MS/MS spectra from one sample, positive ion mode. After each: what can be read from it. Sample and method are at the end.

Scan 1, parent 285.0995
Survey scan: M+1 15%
strong (>30%): 86.0963 [C5H12N+] 100.9274 126.9293 154.0282 198.0534
Interpretation: The ion is C14H18KN2O2+. Another ion of the same compound would help confirm this. Confidence 0.98. Retention time: 3.2 min. CE 50.

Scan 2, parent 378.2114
strong (>30%): 57.0698 [C4H9+] 79.0543 [C6H7+] 89.0600 [C4H9O2+] 93.0697 [C7H9+] 121.1010 [C9H13+]
medium (5-30%): 55.0543 [C4H7+] 71.0856 [C5H11+] 130.0479 287.9647 345.1877
Interpretation: Likely formula C17H28O8 ([M+NH4]+, ion C17H32NO8+). Confidence 0.95. Retention time: 0.8 min. CE 50.

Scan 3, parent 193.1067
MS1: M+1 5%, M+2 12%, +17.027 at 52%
strong (>30%): 45.0335 [C2H5O+] 87.0442 [C4H7O2+] 103.0390 [C4H7O3+ (C4H10O2 lost)]
medium (5-30%): 59.0490 [C3H7O+] 82.0836
Interpretation: Likely formula C8H16O5 ([M+H]+, ion C8H17O5+). Confidence 0.96. Retention time: 0.9 min. CE 50.

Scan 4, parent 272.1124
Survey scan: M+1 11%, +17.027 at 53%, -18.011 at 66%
strong (>30%): 134.0600 [C8H8NO+] 152.0708 [C8H10NO2+] 162.0547 [C9H8NO2+] 188.1459
Interpretation: The ion is C12H18NO6+. Confidence 0.98. Retention time: 0.9 min. CE 50.

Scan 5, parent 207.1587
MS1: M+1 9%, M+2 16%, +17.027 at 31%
strong (>30%): 59.0490 [C3H7O+] 68.9250 73.0648 [C4H9O+] 155.1228 186.8602
Interpretation: The ion is C10H23O4+. Confidence 0.98. Retention time: 0.9 min. CE 50.
Possible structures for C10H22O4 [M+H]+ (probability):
COCC(C)OCC(C)OCC(C)O, p=0.19
none of these, p=0.81

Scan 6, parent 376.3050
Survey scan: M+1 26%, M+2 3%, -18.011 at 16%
strong (>30%): 57.0699 [C4H9+] 69.0700 [C5H9+] 93.0698 [C7H9+] 95.0854 [C7H11+] 107.0851 [C8H11+] 135.1166 [C10H15+]
medium (5-30%): 83.0206 89.0602 97.0649 [C6H9O+] 109.1011 [C8H13+]
Interpretation: The ion is C20H42NO5+. Confidence 0.99. Retention time: 0.8 min. CE 50.

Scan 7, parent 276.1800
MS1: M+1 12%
strong (>30%): 85.0283 [C4H5O2+]
medium (5-30%): 52.0834 60.0807 [C3H10N+] 69.0702 [C5H9+] 79.9045 276.1821 [C13H26NO5+ (precursor)]
Interpretation: Lipid: CAR 6:0;O (C13H25NO5, [M+H]+). Retention time: 3.1 min. CE 50.

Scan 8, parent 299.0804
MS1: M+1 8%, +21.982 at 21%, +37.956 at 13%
strong (>30%): 61.0106 [C2H5S+] 75.0263 [C3H7S+] 137.0457 [C5H5N4O+] 145.0313 [C6H9O2S+] 163.0429 [C6H11O3S+]
medium (5-30%): 163.8907 286.7898
Interpretation: Formula C11H14N4O4S, ion [M+H]+. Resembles 5'-Methylthioinosine (OC1C(O)C(CSC)OC1n1cnc2c(=O)nc[nH]c21) but not peak for peak; possibly an isomer. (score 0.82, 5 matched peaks). Retention time: 1.7 min. CE 50.

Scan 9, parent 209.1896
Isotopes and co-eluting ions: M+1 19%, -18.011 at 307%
strong (>30%): 55.0540 [C4H7+] 57.0700 [C4H9+] 59.0492 [C3H7O+] 95.0857 [C7H11+] 109.1010 [C8H13+] 111.0805 [C7H11O+ (C7H14 lost)] 125.0967 [C8H13O+ (C6H12 lost)] 153.1274 [C10H17O+ (C4H8 lost)] 209.1904 [C14H25O+ (precursor)]
medium (5-30%): 135.1170 [C10H15+ (C4H10O lost)]
Interpretation: The ion is C14H25O+. Confidence 1.00. Retention time: 0.8 min. CE 50.

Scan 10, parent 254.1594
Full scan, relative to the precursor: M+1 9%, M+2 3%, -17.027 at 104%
strong (>30%): 87.0438 [C4H7O2+]
medium (5-30%): 55.0540 [C4H7+] 166.0489 166.0855 [C9H12NO2+ (CH12O4 lost)] 180.0637
Interpretation: The ion is C10H24NO6+. Confidence 0.93. Retention time: 0.9 min. CE 50.

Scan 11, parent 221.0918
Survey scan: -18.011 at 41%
strong (>30%): 130.0654 [C9H8N+ (C2H5NO3 lost)] 132.0443 [C8H6NO+ (C3H7NO2 lost)] 137.1123 158.0605 [C10H8NO+ (CH5NO2 lost)] 175.0868 [C10H11N2O+ (CH2O2 lost)] 203.9277
Interpretation: Likely formula C11H12N2O3 ([M+H]+, ion C11H13N2O3+). Confidence 0.95. Retention time: 7.0 min. CE 50.
Possible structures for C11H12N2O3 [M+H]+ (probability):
Oxindolylalanine, NC(CC1C(=O)Nc2ccccc21)C(=O)O, p=0.30
O=C(O)C1CC2c3ccccc3NOC2N1, p=0.04
2-amino-3-(5-oxo-2,3-dihydroindol-3-yl)propanoic acid, NC(CC1CN=C2C=CC(=O)C=C21)C(=O)O, p=0.03
none of these, p=0.63

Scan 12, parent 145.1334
strong (>30%): 58.0653 [C3H8N+ (C4H9NO lost)] 86.0599 [C4H8NO+ (C3H9N lost)] 87.0438 145.1334 [C7H17N2O+ (precursor)]
medium (5-30%): 60.0808 [C3H10N+ (C4H7NO lost)] 62.9292 70.0653 [C4H8N+ (C3H9NO lost)] 100.0752 [C5H10NO+ (C2H7N lost)] 100.1121 [C6H14N+ (CH3NO lost)] 121.9663
Interpretation: The ion is C7H17N2O+. Confidence 0.99. Retention time: 6.3 min. CE 50.
Possible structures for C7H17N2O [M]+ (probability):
[2-(ethylamino)-2-oxoethyl]-trimethylazanium, CCNC(=O)C[N+](C)(C)C, p=0.16
4-aminobutanoyl(trimethyl)azanium, C[N+](C)(C)C(=O)CCCN, p=0.06
[2-(dimethylamino)-2-oxoethyl]-trimethylazanium, CN(C)C(=O)C[N+](C)(C)C, p=0.05
[(2S)-1-amino-1-oxobutan-2-yl]-trimethylazanium, CCC(C(N)=O)[N+](C)(C)C, p=0.04
none of these, p=0.69

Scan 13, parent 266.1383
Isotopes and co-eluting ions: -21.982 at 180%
strong (>30%): 85.0284 [C4H5O2+] 105.0338 [C7H5O+]
medium (5-30%): 222.7628 261.0389
Interpretation: The ion is C14H20NO4+. Likely class: Benzene and substituted derivatives. Confidence 0.98. Retention time: 2.1 min. CE 50.

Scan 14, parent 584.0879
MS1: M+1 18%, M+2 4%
strong (>30%): 97.0281 [C5H5O2+]
medium (5-30%): 91.9082 279.9761 291.2362 387.0156
Interpretation: The ion is C15H28N3O17P2+. Likely class: Pyrimidine nucleotides. Confidence 0.90. Retention time: 15.4 min. CE 50.
Possible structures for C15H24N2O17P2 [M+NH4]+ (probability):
O=c1ccn(C2OC(COP(=O)(O)OP(=O)(O)OC3OC(C(O)CO)C(O)C3O)C(O)C2O)c(=O)[nH]1, p=0.13
Uridine diphosphate glucose, O=c1nc(O)ccn1C1OC(COP(=O)(O)OP(=O)(O)OC2OC(CO)C(O)C(O)C2O)C(O)C1O, p=0.05
O=c1ccn(C2OC(COP(=O)(O)OP(=O)(O)OCC3(O)OC(CO)C(O)C3O)C(O)C2O)c(=O)[nH]1, p=0.04
O=c1ccn(C2OC(COP(=O)(OC3OC(CO)C(O)C(O)C3O)OP(=O)(O)O)C(O)C2O)c(=O)[nH]1, p=0.04
O=c1ccn(C2OC(COP(=O)(O)OP(=O)(O)OC3C(O)C(O)C(O)C(O)C3O)C(O)C2O)c(=O)[nH]1, p=0.03
none of these, p=0.71

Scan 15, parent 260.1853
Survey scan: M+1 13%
strong (>30%): 85.0282 [C4H5O2+]
medium (5-30%): 60.0807 [C3H10N+] 84.9865 116.0776 260.1868 [C13H26NO4+ (precursor)]
Interpretation: The ion is C13H26NO4+. Likely class: Fatty Acyls. Confidence 0.94. Retention time: 1.6 min. CE 50.

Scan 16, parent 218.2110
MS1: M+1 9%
strong (>30%): 70.0653 [C4H8N+] 218.2119 [C12H28NO2+ (precursor)]
medium (5-30%): 77.9669 95.9598
Interpretation: The ion is C12H28NO2+. Confidence 0.93. Retention time: 1.0 min. CE 50.
Possible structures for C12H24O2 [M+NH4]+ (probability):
Dodecanoic acid, CCCCCCCCCCCC(=O)O, p=0.06
Ethyl decanoate, CCCCCCCCCC(=O)OCC, p=0.06
Methyl undecanoate, CCCCCCCCCCC(=O)OC, p=0.05
none of these, p=0.83

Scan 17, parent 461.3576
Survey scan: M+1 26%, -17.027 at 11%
strong (>30%): 86.0965 [C5H12N+] 91.0331 132.1011 [C6H14NO2+]
medium (5-30%): 382.2982
Interpretation: The ion is C24H49N2O6+. Likely class: Carboxylic acids and derivatives. Confidence 0.90. Retention time: 5.1 min. CE 50.

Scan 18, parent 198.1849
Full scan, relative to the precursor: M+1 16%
strong (>30%): 86.0599 [C4H8NO+] 198.1851 [C12H24NO+ (precursor)]
medium (5-30%): 57.0698 [C4H9+]
weak (<5%): 69.0334 [C4H5O+] 71.0854 [C5H11+]
Interpretation: Likely formula C12H23NO ([M+H]+, ion C12H24NO+). Confidence 0.86. Retention time: 0.8 min. CE 50.
Possible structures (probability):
N-Octyl-2-pyrrolidone, CCCCCCCCN1CCCC1=O as [M+H]+, p=0.08
4-(octylamino)butanoic acid, CCCCCCCCNCCCC(=O)O as [M+H-H2O]+, p=0.06
none of these, p=0.86

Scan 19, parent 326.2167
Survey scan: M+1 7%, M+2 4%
strong (>30%): 89.0596 [C4H9O2+] 133.0861 [C6H13O3+]
medium (5-30%): 59.0491 [C3H7O+] 87.0440 [C4H7O2+] 93.9376
Interpretation: The ion is C14H32NO7+. Confidence 0.93. Retention time: 0.9 min. CE 50.

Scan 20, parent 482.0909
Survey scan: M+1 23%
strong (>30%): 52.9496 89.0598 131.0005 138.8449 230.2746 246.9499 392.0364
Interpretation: No confident match or formula. Retention time: 12.0 min. CE 50.

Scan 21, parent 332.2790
strong (>30%): 58.0650 91.0541 [C7H7+]
medium (5-30%): 240.2684 [C16H34N+ (C2H4O4 lost)]
Interpretation: The ion is C18H38NO4+. Likely class: Fatty Acyls. Confidence 0.99. Retention time: 0.8 min. CE 50.

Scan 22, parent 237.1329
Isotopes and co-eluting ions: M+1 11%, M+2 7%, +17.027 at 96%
strong (>30%): 87.0439 [C4H7O2+]
medium (5-30%): 59.0490 [C3H7O+] 103.0391 [C4H7O3+]
Interpretation: Likely formula C10H20O6 ([M+H]+, ion C10H21O6+). Confidence 1.00. Retention time: 0.9 min. CE 50.

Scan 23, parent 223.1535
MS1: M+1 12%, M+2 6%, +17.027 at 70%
strong (>30%): 51.0628 59.0492 [C3H7O+] 73.0284 [C3H5O2+] 73.0646 [C4H9O+] 76.0295 89.0598 [C4H9O2+] 117.0549 [C5H9O3+]
Interpretation: Likely formula C10H22O5 ([M+H]+, ion C10H23O5+). Confidence 0.96. Retention time: 0.9 min. CE 50.

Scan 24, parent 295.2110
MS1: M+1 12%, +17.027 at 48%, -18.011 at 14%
strong (>30%): 59.0491 [C3H7O+]
medium (5-30%): 61.0122 74.0624 103.0752 [C5H11O2+] 117.1222 187.9721
Interpretation: The ion is C14H31O6+. Confidence 0.91. Retention time: 0.9 min. CE 50.

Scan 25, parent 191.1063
strong (>30%): 135.1161 [C10H15+ (C2O2 lost)] 191.1060 [C12H15O2+ (precursor)]
medium (5-30%): 59.0492 [C3H7O+] 91.0539 [C7H7+] 105.0701 [C8H9+ (C4H6O2 lost)] 107.0847 [C8H11+ (C4H4O2 lost)] 161.1323 163.0224 170.1379
Interpretation: The ion is C12H15O2+. Possibly formed in the source. Confidence 0.97. Retention time: 0.9 min. CE 50.

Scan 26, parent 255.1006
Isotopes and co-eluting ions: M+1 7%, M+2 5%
strong (>30%): 147.1127 [C6H15N2O2+] 157.1329 [C8H17N2O+ (H2O4S lost)] 207.0793 [C7H15N2O3S+ (CH4O2 lost)]
medium (5-30%): 84.0809 [C5H10N+] 97.0762 [C5H9N2+] 98.0840 99.0920 [C5H11N2+] 127.1233 [C7H15N2+] 128.0948 255.1000 [C8H19N2O5S+ (precursor)]
Interpretation: Best ion formula, uncertain: C8H19N2O5S+. Confidence 0.61. Retention time: 10.4 min. CE 50.
Possible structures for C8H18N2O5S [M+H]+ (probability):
O=S(=O)(O)CC[N+]1([O-])CCN(CCO)CC1 (in silico), p=0.16
none of these, p=0.84

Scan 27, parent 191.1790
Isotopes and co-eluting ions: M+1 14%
strong (>30%): 107.0853 [C8H11+ (C6H12 lost)] 119.0851 [C9H11+ (C5H12 lost)] 121.1010 [C9H13+ (C5H10 lost)] 135.1167 [C10H15+ (C4H8 lost)]
medium (5-30%): 55.0542 [C4H7+] 83.0855 [C6H11+] 91.0541 [C7H7+] 93.0700 [C7H9+ (C7H14 lost)] 105.0696 [C8H9+ (C6H14 lost)] 191.1788 [C14H23+ (precursor)]
Interpretation: The ion is C14H23+. Confidence 1.00. Retention time: 0.8 min. CE 50.

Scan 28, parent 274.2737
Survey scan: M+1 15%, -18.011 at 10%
strong (>30%): 274.2728 [C16H36NO2+ (precursor)]
medium (5-30%): 70.0652 [C4H8N+] 88.0760 [C4H10NO+] 102.8757
Interpretation: The ion is C16H36NO2+. Confidence 0.98. Retention time: 1.4 min. CE 50.
Possible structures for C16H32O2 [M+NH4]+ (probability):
Palmitic acid, CCCCCCCCCCCCCCCC(=O)O, p=0.30
none of these, p=0.70

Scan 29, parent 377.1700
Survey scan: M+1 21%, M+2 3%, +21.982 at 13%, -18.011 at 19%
strong (>30%): 57.0700 [C4H9+] 71.0852 [C5H11+] 89.0597 [C4H9O2+] 164.0703 [C9H10NO2+] 224.0940 [C14H12N2O+•]
Interpretation: Best ion formula, uncertain: C19H25N2O6+. Confidence 0.51. Retention time: 0.9 min. CE 50.

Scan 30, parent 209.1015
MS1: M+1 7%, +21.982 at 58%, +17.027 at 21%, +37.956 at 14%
strong (>30%): 87.0439 [C4H7O2+] 89.0599 [C4H9O2+] 131.0651 190.1467
Interpretation: The ion is C8H17O6+. Confidence 0.98. Retention time: 2.5 min. CE 50.

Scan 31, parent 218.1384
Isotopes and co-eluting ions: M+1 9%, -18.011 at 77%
strong (>30%): 85.0284 [C4H5O2+]
medium (5-30%): 88.9880 152.1414 200.9822
Interpretation: The ion is C10H20NO4+. Confidence 1.00. Retention time: 4.6 min. CE 50.

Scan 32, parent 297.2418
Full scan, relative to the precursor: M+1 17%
strong (>30%): 93.0700 [C7H9+] 95.0855 [C7H11+] 107.0856 [C8H11+] 135.1165 [C10H15+]
medium (5-30%): 55.0541 [C4H7+] 57.0697 [C4H9+] 83.0857 [C6H11+] 109.1010 [C8H13+] 121.1011 [C9H13+] 209.1896 [C14H25O+ (C4H8O2 lost)]
Interpretation: The ion is C18H33O3+. Confidence 1.00. Retention time: 0.8 min. CE 50.

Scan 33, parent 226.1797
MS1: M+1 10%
strong (>30%): 55.0541 [C4H7+] 67.0543 [C5H7+] 69.0700 [C5H9+] 81.0700 [C6H9+] 83.0855 [C6H11+] 95.0853 [C7H11+] 107.0854 [C8H11+] 152.0707 180.1751 [C12H22N+ (CH2O2 lost)] 194.0807
Interpretation: The ion is C13H24NO2+. Confidence 1.00. Retention time: 0.9 min. CE 50.

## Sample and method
Mass spectrometer: Thermo Orbitrap Exploris 240
Sample: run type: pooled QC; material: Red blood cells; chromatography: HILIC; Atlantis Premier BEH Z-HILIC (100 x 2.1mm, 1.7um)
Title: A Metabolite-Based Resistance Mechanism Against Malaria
